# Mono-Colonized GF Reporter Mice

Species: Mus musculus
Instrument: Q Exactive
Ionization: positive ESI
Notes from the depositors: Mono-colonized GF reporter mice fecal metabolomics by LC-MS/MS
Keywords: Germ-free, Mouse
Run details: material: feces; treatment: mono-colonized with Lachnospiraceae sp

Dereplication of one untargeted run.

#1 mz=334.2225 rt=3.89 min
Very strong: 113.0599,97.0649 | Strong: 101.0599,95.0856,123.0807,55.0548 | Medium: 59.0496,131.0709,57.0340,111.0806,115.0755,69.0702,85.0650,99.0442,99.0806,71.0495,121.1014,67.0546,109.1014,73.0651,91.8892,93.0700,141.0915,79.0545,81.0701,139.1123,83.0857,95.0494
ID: Likely formula C16H28O6 ([M+NH4]+, ion C16H32NO6+). Confidence 0.93.
Annotated peaks: 55.0548: C4H7+ | 57.0340: C3H5O+ | 59.0496: C3H7O+ | 67.0546: C5H7+ | 69.0702: C5H9+ | 71.0495: C4H7O+ | 73.0651: C4H9O+ | 79.0545: C6H7+ | 81.0701: C6H9+ | 83.0857: C6H11+ | 85.0650: C5H9O+ | 93.0700: C7H9+ | 95.0494: C6H7O+ | 95.0856: C7H11+ | 97.0649: C6H9O+ | 99.0442: C5H7O2+ | 99.0806: C6H11O+ | 101.0599: C5H9O2+ | 109.1014: C8H13+ | 111.0806: C7H11O+ | 113.0599: C6H9O2+ | 115.0755: C6H11O2+ | 121.1014: C9H13+ | 123.0807: C8H11O+ | 131.0709: C6H11O3+ | 139.1123: C9H15O+ | 141.0915: C8H13O2+

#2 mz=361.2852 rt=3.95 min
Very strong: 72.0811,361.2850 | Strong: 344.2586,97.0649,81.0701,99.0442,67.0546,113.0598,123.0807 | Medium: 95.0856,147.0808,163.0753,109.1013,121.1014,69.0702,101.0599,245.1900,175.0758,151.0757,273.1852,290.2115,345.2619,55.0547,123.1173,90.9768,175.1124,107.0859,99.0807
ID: Tentative composition C22H37N2O2+. Confidence 0.80.
Annotated peaks: 55.0547: C4H7+ | 67.0546: C5H7+ | 69.0702: C5H9+ | 72.0811: C4H10N+ | 81.0701: C6H9+ | 95.0856: C7H11+ | 97.0649: C6H9O+ | 99.0442: C5H7O2+ | 99.0807: C6H11O+ | 101.0599: C5H9O2+ | 107.0859: C8H11+ | 109.1013: C8H13+ | 113.0598: C6H9O2+ | 121.1014: C9H13+ | 123.0807: C8H11O+ | 123.1173: C9H15+ | 147.0808: C10H11O+ | 151.0757: C9H11O2+ | 163.0753: C10H11O2+ | 175.0758: C11H11O2+ | 175.1124: C12H15O+ | 245.1900: C17H25O+ | 273.1852: C18H25O2+ loss of C4H12N2 | 290.2115: C18H28NO2+ loss of C4H9N | 344.2586: C22H34NO2+ loss of NH3 | 361.2850: C22H37N2O2+ precursor

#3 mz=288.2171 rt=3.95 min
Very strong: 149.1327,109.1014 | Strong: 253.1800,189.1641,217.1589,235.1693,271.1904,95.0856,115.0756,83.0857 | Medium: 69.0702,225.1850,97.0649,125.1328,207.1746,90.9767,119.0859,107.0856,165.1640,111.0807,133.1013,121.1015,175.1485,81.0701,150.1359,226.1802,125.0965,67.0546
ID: Likely formula C15H26O4 ([M+NH4]+, ion C15H30NO4+). Confidence 0.96.
Annotated peaks: 67.0546: C5H7+ | 69.0702: C5H9+ | 81.0701: C6H9+ | 83.0857: C6H11+ | 95.0856: C7H11+ | 97.0649: C6H9O+ | 107.0856: C8H11+ | 109.1014: C8H13+ | 111.0807: C7H11O+ | 115.0756: C6H11O2+ | 119.0859: C9H11+ | 121.1015: C9H13+ | 125.0965: C8H13O+ | 125.1328: C9H17+ | 133.1013: C10H13+ | 149.1327: C11H17+ | 165.1640: C12H21+ | 175.1485: C13H19+ | 189.1641: C14H21+ loss of CH9NO4 | 207.1746: C14H23O+ loss of CH7NO3 | 217.1589: C15H21O+ loss of H9NO3 | 225.1850: C14H25O2+ loss of CH5NO2 | 226.1802: C13H24NO2+ loss of C2H6O2 | 235.1693: C15H23O2+ loss of 2 H2O + NH3 | 253.1800: C15H25O3+ loss of H2O + NH3 | 271.1904: C15H27O4+ loss of NH3

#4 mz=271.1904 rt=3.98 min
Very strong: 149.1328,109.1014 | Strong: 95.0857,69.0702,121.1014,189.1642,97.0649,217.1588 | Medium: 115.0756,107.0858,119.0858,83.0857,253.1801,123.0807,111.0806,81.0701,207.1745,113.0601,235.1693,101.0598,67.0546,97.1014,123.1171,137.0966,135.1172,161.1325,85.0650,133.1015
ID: Ion formula C15H27O4+; adduct and structure open. Confidence 1.00. Co-elutes with 3, which gives this ion as a fragment: possibly formed in the source.
Annotated peaks: 67.0546: C5H7+ | 69.0702: C5H9+ | 81.0701: C6H9+ | 83.0857: C6H11+ | 85.0650: C5H9O+ | 95.0857: C7H11+ | 97.0649: C6H9O+ | 97.1014: C7H13+ | 101.0598: C5H9O2+ | 107.0858: C8H11+ | 109.1014: C8H13+ | 111.0806: C7H11O+ | 113.0601: C6H9O2+ | 115.0756: C6H11O2+ | 119.0858: C9H11+ | 121.1014: C9H13+ | 123.0807: C8H11O+ | 123.1171: C9H15+ | 133.1015: C10H13+ | 135.1172: C10H15+ | 137.0966: C9H13O+ | 149.1328: C11H17+ | 161.1325: C12H17+ | 189.1642: C14H21+ loss of CH6O4 | 207.1745: C14H23O+ loss of CH2O2 + H2O | 217.1588: C15H21O+ loss of 3 H2O | 235.1693: C15H23O2+ loss of 2 H2O | 253.1801: C15H25O3+ loss of H2O

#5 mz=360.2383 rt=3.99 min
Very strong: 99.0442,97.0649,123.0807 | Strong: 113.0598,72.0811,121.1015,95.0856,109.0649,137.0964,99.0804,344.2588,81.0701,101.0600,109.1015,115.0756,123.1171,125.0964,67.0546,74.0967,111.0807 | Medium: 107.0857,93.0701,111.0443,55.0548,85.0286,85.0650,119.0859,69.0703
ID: Ion formula C18H34NO6+; adduct and structure open. Confidence 0.93.
Annotated peaks: 55.0548: C4H7+ | 67.0546: C5H7+ | 69.0703: C5H9+ | 81.0701: C6H9+ | 85.0286: C4H5O2+ | 85.0650: C5H9O+ | 93.0701: C7H9+ | 95.0856: C7H11+ | 97.0649: C6H9O+ | 99.0442: C5H7O2+ | 99.0804: C6H11O+ | 101.0600: C5H9O2+ | 107.0857: C8H11+ | 109.0649: C7H9O+ | 109.1015: C8H13+ | 111.0443: C6H7O2+ | 111.0807: C7H11O+ | 113.0598: C6H9O2+ | 115.0756: C6H11O2+ | 119.0859: C9H11+ | 121.1015: C9H13+ | 123.0807: C8H11O+ | 123.1171: C9H15+ | 125.0964: C8H13O+ | 137.0964: C9H13O+

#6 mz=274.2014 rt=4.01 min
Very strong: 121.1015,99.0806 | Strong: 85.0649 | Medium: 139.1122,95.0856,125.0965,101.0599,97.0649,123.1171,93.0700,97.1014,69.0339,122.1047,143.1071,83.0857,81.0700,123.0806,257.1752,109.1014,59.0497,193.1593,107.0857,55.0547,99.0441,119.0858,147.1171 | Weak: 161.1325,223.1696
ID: Ion formula C14H28NO4+; adduct and structure open. Confidence 0.98.
Annotated peaks: 55.0547: C4H7+ | 59.0497: C3H7O+ | 69.0339: C4H5O+ | 81.0700: C6H9+ | 83.0857: C6H11+ | 85.0649: C5H9O+ | 93.0700: C7H9+ | 95.0856: C7H11+ | 97.0649: C6H9O+ | 97.1014: C7H13+ | 99.0441: C5H7O2+ | 99.0806: C6H11O+ | 101.0599: C5H9O2+ | 107.0857: C8H11+ | 109.1014: C8H13+ | 119.0858: C9H11+ | 121.1015: C9H13+ | 123.0806: C8H11O+ | 123.1171: C9H15+ | 125.0965: C8H13O+ | 139.1122: C9H15O+ | 143.1071: C8H15O2+ | 147.1171: C11H15+ | 161.1325: C12H17+ | 193.1593: C13H21O+ loss of CH7NO3 | 257.1752: C14H25O4+ loss of NH3

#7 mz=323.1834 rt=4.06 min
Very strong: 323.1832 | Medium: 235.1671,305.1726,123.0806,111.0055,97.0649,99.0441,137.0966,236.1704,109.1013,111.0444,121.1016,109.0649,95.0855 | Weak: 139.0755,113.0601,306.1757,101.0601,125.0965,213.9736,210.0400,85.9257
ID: Likely formula C16H28O5 ([M+Na]+, ion C16H28NaO5+). Confidence 0.95.
Annotated peaks: 95.0855: C7H11+ | 97.0649: C6H9O+ | 99.0441: C5H7O2+ | 101.0601: C5H9O2+ | 109.0649: C7H9O+ | 109.1013: C8H13+ | 111.0055: C3H4NaO3+ | 111.0444: C6H7O2+ | 113.0601: C6H9O2+ | 121.1016: C9H13+ | 123.0806: C8H11O+ | 125.0965: C8H13O+ | 137.0966: C9H13O+ | 139.0755: C8H11O2+ | 235.1671: C13H24NaO2+ loss of C3H4O3 | 305.1726: C16H26NaO4+ loss of H2O | 323.1832: C16H28NaO5+ precursor

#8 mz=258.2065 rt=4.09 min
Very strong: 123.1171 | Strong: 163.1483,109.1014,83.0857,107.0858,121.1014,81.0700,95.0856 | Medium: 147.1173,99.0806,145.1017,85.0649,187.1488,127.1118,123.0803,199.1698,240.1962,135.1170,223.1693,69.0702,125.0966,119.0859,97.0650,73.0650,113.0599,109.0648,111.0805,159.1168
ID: Likely formula C14H24O3 ([M+NH4]+, ion C14H28NO3+). Confidence 0.85.
Annotated peaks: 69.0702: C5H9+ | 73.0650: C4H9O+ | 81.0700: C6H9+ | 83.0857: C6H11+ | 85.0649: C5H9O+ | 95.0856: C7H11+ | 97.0650: C6H9O+ | 99.0806: C6H11O+ | 107.0858: C8H11+ | 109.0648: C7H9O+ | 109.1014: C8H13+ | 111.0805: C7H11O+ | 113.0599: C6H9O2+ | 119.0859: C9H11+ | 121.1014: C9H13+ | 123.0803: C8H11O+ | 123.1171: C9H15+ | 125.0966: C8H13O+ | 127.1118: C8H15O+ | 135.1170: C10H15+ | 145.1017: C11H13+ | 147.1173: C11H15+ | 159.1168: C12H15+ loss of C2H13NO3 | 163.1483: C12H19+ loss of C2H9NO3 | 187.1488: C14H19+ loss of H9NO3 | 199.1698: C12H23O2+ loss of C2H5NO | 223.1693: C14H23O2+ loss of H2O + NH3 | 240.1962: C14H26NO2+ loss of H2O

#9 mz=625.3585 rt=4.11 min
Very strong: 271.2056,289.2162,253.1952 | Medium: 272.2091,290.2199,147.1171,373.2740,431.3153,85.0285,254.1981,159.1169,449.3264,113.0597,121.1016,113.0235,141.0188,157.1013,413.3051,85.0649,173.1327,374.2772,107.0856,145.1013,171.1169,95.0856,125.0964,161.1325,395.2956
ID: Likely formula C33H52O11 ([M+H]+, ion C33H53O11+). Class: Steroids and steroid derivatives. Confidence 0.96.
Annotated peaks: 85.0285: C4H5O2+ | 85.0649: C5H9O+ | 95.0856: C7H11+ | 107.0856: C8H11+ | 113.0235: C5H5O3+ | 113.0597: C6H9O2+ | 121.1016: C9H13+ | 125.0964: C8H13O+ | 141.0188: C6H5O4+ | 145.1013: C11H13+ | 147.1171: C11H15+ | 157.1013: C12H13+ | 159.1169: C12H15+ | 161.1325: C12H17+ | 171.1169: C13H15+ | 173.1327: C13H17+ | 253.1952: C19H25+ | 271.2056: C19H27O+ | 289.2162: C19H29O2+ | 373.2740: C24H37O3+ | 395.2956: C27H39O2+ | 413.3051: C27H41O3+ | 431.3153: C27H43O4+ | 449.3264: C27H45O5+

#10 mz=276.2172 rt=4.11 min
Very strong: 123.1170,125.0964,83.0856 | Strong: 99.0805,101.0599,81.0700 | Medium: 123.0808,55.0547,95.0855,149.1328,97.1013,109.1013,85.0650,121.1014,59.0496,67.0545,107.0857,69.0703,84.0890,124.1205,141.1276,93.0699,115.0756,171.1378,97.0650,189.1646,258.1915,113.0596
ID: Likely formula C14H26O4 ([M+NH4]+, ion C14H30NO4+). Confidence 0.95.
Annotated peaks: 55.0547: C4H7+ | 59.0496: C3H7O+ | 67.0545: C5H7+ | 69.0703: C5H9+ | 81.0700: C6H9+ | 83.0856: C6H11+ | 85.0650: C5H9O+ | 93.0699: C7H9+ | 95.0855: C7H11+ | 97.0650: C6H9O+ | 97.1013: C7H13+ | 99.0805: C6H11O+ | 101.0599: C5H9O2+ | 107.0857: C8H11+ | 109.1013: C8H13+ | 113.0596: C6H9O2+ | 115.0756: C6H11O2+ | 121.1014: C9H13+ | 123.0808: C8H11O+ | 123.1170: C9H15+ | 125.0964: C8H13O+ | 141.1276: C9H17O+ | 149.1328: C11H17+ | 171.1378: C10H19O2+

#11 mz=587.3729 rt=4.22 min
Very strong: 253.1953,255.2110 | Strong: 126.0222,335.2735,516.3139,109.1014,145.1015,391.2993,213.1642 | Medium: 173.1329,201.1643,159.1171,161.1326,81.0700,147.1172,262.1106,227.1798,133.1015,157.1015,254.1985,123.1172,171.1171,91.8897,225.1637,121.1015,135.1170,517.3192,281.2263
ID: Likely formula C30H51NO7S ([M+NH4]+, ion C30H55N2O7S+). Confidence 0.94.
Annotated peaks: 81.0700: C6H9+ | 109.1014: C8H13+ | 121.1015: C9H13+ | 123.1172: C9H15+ | 126.0222: C2H8NO3S+ | 133.1015: C10H13+ | 135.1170: C10H15+ | 145.1015: C11H13+ | 147.1172: C11H15+ | 157.1015: C12H13+ | 159.1171: C12H15+ | 161.1326: C12H17+ | 171.1171: C13H15+ | 173.1329: C13H17+ | 201.1643: C15H21+ | 213.1642: C16H21+ | 225.1637: C17H21+ | 227.1798: C17H23+ | 253.1953: C19H25+ | 255.2110: C19H27+ | 262.1106: C11H20NO4S+ | 281.2263: C21H29+ | 335.2735: C17H39N2O2S+ | 516.3139: C30H46NO4S+ loss of H9NO3

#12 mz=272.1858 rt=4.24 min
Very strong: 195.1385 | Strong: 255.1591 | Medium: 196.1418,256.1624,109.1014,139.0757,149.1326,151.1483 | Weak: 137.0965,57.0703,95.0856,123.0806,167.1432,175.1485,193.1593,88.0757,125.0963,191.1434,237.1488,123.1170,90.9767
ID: Ion formula C14H26NO4+; adduct and structure open. Confidence 1.00.
Annotated peaks: 57.0703: C4H9+ | 95.0856: C7H11+ | 109.1014: C8H13+ | 137.0965: C9H13O+ | 139.0757: C8H11O2+ | 149.1326: C11H17+ | 151.1483: C11H19+ | 195.1385: C12H19O2+ loss of C2H7NO2 | 255.1591: C14H23O4+ loss of NH3

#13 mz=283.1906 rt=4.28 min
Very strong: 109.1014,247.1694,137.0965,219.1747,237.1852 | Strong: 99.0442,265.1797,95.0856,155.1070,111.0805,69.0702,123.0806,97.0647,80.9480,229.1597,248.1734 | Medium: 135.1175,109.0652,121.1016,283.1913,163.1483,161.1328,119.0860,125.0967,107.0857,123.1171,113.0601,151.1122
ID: Ion formula C16H27O4+; adduct and structure open. Confidence 0.96.
Annotated peaks: 69.0702: C5H9+ | 95.0856: C7H11+ | 97.0647: C6H9O+ | 99.0442: C5H7O2+ | 107.0857: C8H11+ | 109.0652: C7H9O+ | 109.1014: C8H13+ | 111.0805: C7H11O+ | 113.0601: C6H9O2+ | 119.0860: C9H11+ | 121.1016: C9H13+ | 123.0806: C8H11O+ | 123.1171: C9H15+ | 125.0967: C8H13O+ | 135.1175: C10H15+ | 137.0965: C9H13O+ | 151.1122: C10H15O+ | 155.1070: C9H15O2+ | 161.1328: C12H17+ | 163.1483: C12H19+ | 219.1747: C15H23O+ loss of CH2O2 + H2O | 229.1597: C16H21O+ loss of 3 H2O | 237.1852: C15H25O2+ loss of CH2O2 | 247.1694: C16H23O2+ loss of 2 H2O | 265.1797: C16H25O3+ loss of H2O | 283.1913: C16H27O4+ precursor

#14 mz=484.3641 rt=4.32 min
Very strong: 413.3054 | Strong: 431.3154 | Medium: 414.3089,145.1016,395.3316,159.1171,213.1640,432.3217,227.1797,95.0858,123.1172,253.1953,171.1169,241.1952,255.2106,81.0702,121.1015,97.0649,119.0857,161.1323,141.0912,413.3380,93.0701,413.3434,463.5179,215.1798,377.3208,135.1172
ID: Likely formula C27H46O6 ([M+NH4]+, ion C27H50NO6+). Class: Steroids and steroid derivatives. Confidence 0.93.
Annotated peaks: 81.0702: C6H9+ | 93.0701: C7H9+ | 95.0858: C7H11+ | 97.0649: C6H9O+ | 119.0857: C9H11+ | 121.1015: C9H13+ | 123.1172: C9H15+ | 135.1172: C10H15+ | 141.0912: C8H13O2+ | 145.1016: C11H13+ | 159.1171: C12H15+ | 161.1323: C12H17+ | 171.1169: C13H15+ | 213.1640: C16H21+ | 215.1798: C16H23+ | 227.1797: C17H23+ | 241.1952: C18H25+ | 253.1953: C19H25+ | 255.2106: C19H27+ | 413.3054: C27H41O3+ loss of H9NO3 | 431.3154: C27H43O4+ loss of 2 H2O + NH3
Chance of each structure for C27H46O6 [M+NH4]+: CC(CCC(O)C(C)C(=O)O)C1CCC2C3C(O)CC4CC(O)CCC4(C)C3CC(O)C12C: 0.13 | CC(CCCC(C)(O)C(=O)O)C1CCC2C3C(O)CC4CC(O)CCC4(C)C3CC(O)C12C: 0.11 | CC(CCC(O)C(C)C(=O)O)C1C(O)CC2C3C(O)CC4CC(O)CCC4(C)C3CCC21C: 0.03 | none of these: 0.73

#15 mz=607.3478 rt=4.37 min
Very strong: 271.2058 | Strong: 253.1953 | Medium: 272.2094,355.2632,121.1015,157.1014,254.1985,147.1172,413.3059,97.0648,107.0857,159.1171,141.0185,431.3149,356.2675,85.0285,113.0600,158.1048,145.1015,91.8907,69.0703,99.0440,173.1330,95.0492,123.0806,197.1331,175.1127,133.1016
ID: Ion formula C33H51O10+; adduct and structure open. Confidence 0.95.
Annotated peaks: 69.0703: C5H9+ | 85.0285: C4H5O2+ | 95.0492: C6H7O+ | 97.0648: C6H9O+ | 99.0440: C5H7O2+ | 107.0857: C8H11+ | 113.0600: C6H9O2+ | 121.1015: C9H13+ | 123.0806: C8H11O+ | 133.1016: C10H13+ | 141.0185: C6H5O4+ | 145.1015: C11H13+ | 147.1172: C11H15+ | 157.1014: C12H13+ | 159.1171: C12H15+ | 173.1330: C13H17+ | 175.1127: C12H15O+ | 197.1331: C15H17+ | 253.1953: C19H25+ | 271.2058: C19H27O+ | 355.2632: C24H35O2+ | 413.3059: C27H41O3+ | 431.3149: C27H43O4+

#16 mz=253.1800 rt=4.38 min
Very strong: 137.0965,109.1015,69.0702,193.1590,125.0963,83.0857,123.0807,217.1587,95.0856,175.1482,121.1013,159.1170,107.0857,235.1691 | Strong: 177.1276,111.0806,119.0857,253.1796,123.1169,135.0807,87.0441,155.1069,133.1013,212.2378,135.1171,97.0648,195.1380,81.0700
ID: Ion formula C15H25O3+; adduct and structure open. Confidence 1.00.
Annotated peaks: 69.0702: C5H9+ | 81.0700: C6H9+ | 83.0857: C6H11+ | 87.0441: C4H7O2+ | 95.0856: C7H11+ | 97.0648: C6H9O+ | 107.0857: C8H11+ | 109.1015: C8H13+ | 111.0806: C7H11O+ | 119.0857: C9H11+ | 121.1013: C9H13+ | 123.0807: C8H11O+ | 123.1169: C9H15+ | 125.0963: C8H13O+ | 133.1013: C10H13+ | 135.0807: C9H11O+ | 135.1171: C10H15+ | 137.0965: C9H13O+ | 155.1069: C9H15O2+ loss of C6H10O | 159.1170: C12H15+ loss of C3H10O3 | 175.1482: C13H19+ loss of C2H6O3 | 177.1276: C12H17O+ loss of C3H8O2 | 193.1590: C13H21O+ loss of C2H4O2 | 195.1380: C12H19O2+ loss of C3H6O | 217.1587: C15H21O+ loss of 2 H2O | 235.1691: C15H23O2+ loss of H2O | 253.1796: C15H25O3+ precursor

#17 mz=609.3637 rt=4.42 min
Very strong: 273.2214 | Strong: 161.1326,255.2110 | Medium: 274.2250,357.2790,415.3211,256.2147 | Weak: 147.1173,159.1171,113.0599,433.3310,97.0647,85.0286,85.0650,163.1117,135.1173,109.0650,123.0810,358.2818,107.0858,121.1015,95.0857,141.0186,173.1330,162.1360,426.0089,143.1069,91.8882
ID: Likely formula C33H52O10 ([M+H]+, ion C33H53O10+). Class: Steroids and steroid derivatives. Confidence 0.93.
Annotated peaks: 97.0647: C6H9O+ | 113.0599: C6H9O2+ | 147.1173: C11H15+ | 159.1171: C12H15+ | 161.1326: C12H17+ | 255.2110: C19H27+ | 273.2214: C19H29O+ | 357.2790: C24H37O2+ | 415.3211: C27H43O3+ | 433.3310: C27H45O4+

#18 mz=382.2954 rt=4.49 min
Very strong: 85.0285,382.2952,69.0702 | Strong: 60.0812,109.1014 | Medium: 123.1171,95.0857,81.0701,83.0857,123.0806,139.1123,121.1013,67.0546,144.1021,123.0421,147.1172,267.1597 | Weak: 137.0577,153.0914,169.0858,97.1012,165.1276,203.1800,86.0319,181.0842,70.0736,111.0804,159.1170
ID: Ion formula C22H40NO4+; adduct and structure open. Confidence 1.00.
Annotated peaks: 60.0812: C3H10N+ | 67.0546: C5H7+ | 69.0702: C5H9+ | 81.0701: C6H9+ | 83.0857: C6H11+ | 85.0285: C4H5O2+ | 95.0857: C7H11+ | 97.1012: C7H13+ | 109.1014: C8H13+ | 121.1013: C9H13+ | 123.0806: C8H11O+ | 123.1171: C9H15+ | 139.1123: C9H15O+ | 144.1021: C7H14NO2+ | 147.1172: C11H15+ | 153.0914: C9H13O2+ | 165.1276: C11H17O+ | 169.0858: C9H13O3+ | 203.1800: C15H23+ | 267.1597: C15H23O4+ | 382.2952: C22H40NO4+ precursor

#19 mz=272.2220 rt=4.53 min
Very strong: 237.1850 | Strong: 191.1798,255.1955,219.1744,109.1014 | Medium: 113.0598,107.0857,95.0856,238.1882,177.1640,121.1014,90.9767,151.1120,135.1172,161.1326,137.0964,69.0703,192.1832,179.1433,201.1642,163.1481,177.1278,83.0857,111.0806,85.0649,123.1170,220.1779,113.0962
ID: Likely formula C15H26O3 ([M+NH4]+, ion C15H30NO3+). Confidence 0.99.
Annotated peaks: 69.0703: C5H9+ | 83.0857: C6H11+ | 85.0649: C5H9O+ | 95.0856: C7H11+ | 107.0857: C8H11+ | 109.1014: C8H13+ | 111.0806: C7H11O+ | 113.0598: C6H9O2+ | 113.0962: C7H13O+ | 121.1014: C9H13+ | 123.1170: C9H15+ | 135.1172: C10H15+ | 137.0964: C9H13O+ | 161.1326: C12H17+ | 163.1481: C12H19+ | 177.1278: C12H17O+ loss of C3H13NO2 | 177.1640: C13H21+ loss of C2H9NO3 | 179.1433: C12H19O+ loss of C3H11NO2 | 191.1798: C14H23+ loss of CH7NO3 | 201.1642: C15H21+ loss of H9NO3 | 219.1744: C15H23O+ loss of 2 H2O + NH3 | 237.1850: C15H25O2+ loss of H2O + NH3 | 255.1955: C15H27O3+ loss of NH3

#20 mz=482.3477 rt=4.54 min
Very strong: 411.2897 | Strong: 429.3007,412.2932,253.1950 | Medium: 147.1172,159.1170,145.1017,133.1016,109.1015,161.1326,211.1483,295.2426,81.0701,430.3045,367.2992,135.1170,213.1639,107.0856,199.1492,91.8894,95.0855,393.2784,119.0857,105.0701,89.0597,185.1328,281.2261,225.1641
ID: Likely formula C27H44O6 ([M+NH4]+, ion C27H48NO6+). Class: Steroids and steroid derivatives. Confidence 0.98.
Annotated peaks: 81.0701: C6H9+ | 95.0855: C7H11+ | 105.0701: C8H9+ | 107.0856: C8H11+ | 109.1015: C8H13+ | 119.0857: C9H11+ | 133.1016: C10H13+ | 135.1170: C10H15+ | 145.1017: C11H13+ | 147.1172: C11H15+ | 159.1170: C12H15+ | 161.1326: C12H17+ | 185.1328: C14H17+ | 199.1492: C15H19+ | 211.1483: C16H19+ | 213.1639: C16H21+ | 225.1641: C17H21+ | 253.1950: C19H25+ | 367.2992: C26H39O+ | 393.2784: C27H37O2+ loss of H11NO4 | 411.2897: C27H39O3+ loss of H9NO3 | 429.3007: C27H41O4+ loss of 2 H2O + NH3

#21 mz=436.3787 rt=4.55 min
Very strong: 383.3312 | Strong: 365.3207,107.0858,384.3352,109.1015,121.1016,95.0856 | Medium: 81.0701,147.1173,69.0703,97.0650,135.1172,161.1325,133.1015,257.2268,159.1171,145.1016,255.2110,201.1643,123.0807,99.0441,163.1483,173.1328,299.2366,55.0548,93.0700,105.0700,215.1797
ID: Ion formula C27H50NO3+; adduct and structure open. Confidence 1.00.
Annotated peaks: 55.0548: C4H7+ | 69.0703: C5H9+ | 81.0701: C6H9+ | 93.0700: C7H9+ | 95.0856: C7H11+ | 97.0650: C6H9O+ | 99.0441: C5H7O2+ | 105.0700: C8H9+ | 107.0858: C8H11+ | 109.1015: C8H13+ | 121.1016: C9H13+ | 123.0807: C8H11O+ | 133.1015: C10H13+ | 135.1172: C10H15+ | 145.1016: C11H13+ | 147.1173: C11H15+ | 159.1171: C12H15+ | 161.1325: C12H17+ | 163.1483: C12H19+ | 173.1328: C13H17+ | 201.1643: C15H21+ | 215.1797: C16H23+ | 365.3207: C27H41+ loss of H9NO3 | 383.3312: C27H43O+ loss of 2 H2O + NH3
Chance of each structure for C27H46O3 [M+NH4]+: CC(C)=CCCC(C)C1CCC2C3C(O)CC4CC(O)CCC4(C)C3CC(O)C12C: 0.16 | none of these: 0.84

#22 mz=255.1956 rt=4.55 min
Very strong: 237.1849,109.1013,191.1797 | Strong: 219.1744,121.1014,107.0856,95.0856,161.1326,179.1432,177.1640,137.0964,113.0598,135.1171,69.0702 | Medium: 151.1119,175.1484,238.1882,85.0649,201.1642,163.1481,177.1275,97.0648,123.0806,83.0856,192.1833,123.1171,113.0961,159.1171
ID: Ion formula C15H27O3+; adduct and structure open. Confidence 1.00. Co-elutes with 19, which gives this ion as a fragment: possibly formed in the source.
Annotated peaks: 69.0702: C5H9+ | 83.0856: C6H11+ | 85.0649: C5H9O+ | 95.0856: C7H11+ | 97.0648: C6H9O+ | 107.0856: C8H11+ | 109.1013: C8H13+ | 113.0598: C6H9O2+ | 113.0961: C7H13O+ | 121.1014: C9H13+ | 123.0806: C8H11O+ | 123.1171: C9H15+ | 135.1171: C10H15+ | 137.0964: C9H13O+ | 151.1119: C10H15O+ | 159.1171: C12H15+ loss of C3H12O3 | 161.1326: C12H17+ loss of C3H10O3 | 163.1481: C12H19+ loss of C3H8O3 | 175.1484: C13H19+ loss of C2H8O3 | 177.1275: C12H17O+ loss of C3H10O2 | 177.1640: C13H21+ loss of C2H6O3 | 179.1432: C12H19O+ loss of C3H8O2 | 191.1797: C14H23+ loss of CH2O2 + H2O | 201.1642: C15H21+ loss of 3 H2O | 219.1744: C15H23O+ loss of 2 H2O | 237.1849: C15H25O2+ loss of H2O
